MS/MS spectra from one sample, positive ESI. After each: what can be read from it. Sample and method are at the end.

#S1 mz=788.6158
86.0967 / 21 "C5H12N+"
124.9999 / 6 "C2H6O4P+"
146.9822 / 10
184.0736 / 100 "C5H15NO4P+"
185.0770 / 5
-> [M+H]+ of PC 36:1, C44H86NO8P. (p = 0.95). RT = 474 s

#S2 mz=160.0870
90.9766 / 3
103.0945 / 1
119.0608 / 4 "C7H7N2+ (C2H3N lost)"
120.0557 / 3 "C6H6N3+ (C3H4 lost)"
132.0557 / 2 "C7H6N3+ (C2H4 lost)"
132.0808 / 2
133.0761 / 6 "C8H9N2+ (HCN lost)"
134.0711 / 2 "C7H8N3+ (C2H2 lost)"
143.0602 / 2 "C9H7N2+ (NH3 lost)"
160.0869 / 100 "precursor"
-> The ion is C9H10N3+. (p = 0.99). RT = 464 s

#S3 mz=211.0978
64.0165 / 1
80.9482 / 2
119.9574 / 2
170.0713 / 3 "C10H8N3+ (C2H3N lost)"
171.0794 / 3 "C10H9N3+•"
184.0874 / 7 "C11H10N3+ (HCN lost)"
193.0772 / 2
194.0714 / 2 "C12H8N3+ (NH3 lost)"
196.1020 / 2
211.0987 / 100 "precursor"
-> The ion is C12H11N4+. (p = 0.97). RT = 472 s

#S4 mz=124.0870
79.0182 / 2
80.0498 / 2 "C5H6N+ (CH4N2 lost)"
81.0145 / 1
82.0654 / 2 "C5H8N+ (CH2N2 lost)"
83.0606 / 6 "C4H7N2+ (C2H3N lost)"
96.0558 / 2 "C4H6N3+ (C2H4 lost)"
96.0809 / 2
97.0762 / 2 "C5H9N2+ (HCN lost)"
107.0605 / 6 "C6H7N2+ (NH3 lost)"
124.0871 / 100 "precursor"
-> The ion is C6H10N3+. Class: Diazines. (p = 1.00). RT = 473 s

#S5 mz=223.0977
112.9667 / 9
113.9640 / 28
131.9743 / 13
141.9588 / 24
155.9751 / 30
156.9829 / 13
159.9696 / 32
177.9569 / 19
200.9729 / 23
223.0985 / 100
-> No annotation. RT = 464 s

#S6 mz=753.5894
67.0547 / 5 "C5H7+"
86.0966 / 96 "C5H12N+"
95.0856 / 6 "C7H11+"
135.1172 / 4 "C10H15+"
146.9818 / 100 "C2H5NaO4P+"
522.0959 / 4
570.5221 / 72 "C36H69NNaO2+ (C5H14NO4P lost)"
571.5257 / 15
694.5175 / 44 "C38H74NNaO6P+ (C3H9N lost)"
753.5877 / 17 "precursor"
-> [M+Na]+ of SM 36:1;O2, C41H83N2O6P. (p = 0.91). RT = 471 s

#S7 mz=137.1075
95.0605 / 14 "C5H7N2+ (C3H6 lost)"
96.0557 / 9
96.0685 / 4
96.0808 / 4 "C6H10N+ (C2H3N lost)"
109.0763 / 17 "C6H9N2+ (C2H4 lost)"
110.0714 / 14
119.0605 / 4
120.0559 / 7
120.0812 / 5 "C8H10N+ (NH3 lost)"
137.1074 / 100 "precursor"
-> The ion is C8H13N2+. (p = 0.98). RT = 469 s.
Structure candidates for C8H12N2 [M+H]+, most likely first: 0.07 2-ethyl-3,5-dimethylpyrazine, CCc1ncc(C)nc1C; 0.06 2,3,5,6-Tetramethylpyrazine, Cc1nc(C)c(C)nc1C; 0.06 3-Ethyl-2,5-dimethylpyrazine, CCc1nc(C)cnc1C; 0.04 2-Isopropyl-5-methylpyrazine, Cc1cnc(C(C)C)cn1; 0.03 5-Ethyl-2,3-dimethylpyrazine, CCc1cnc(C)c(C)n1; 0.74 not listed
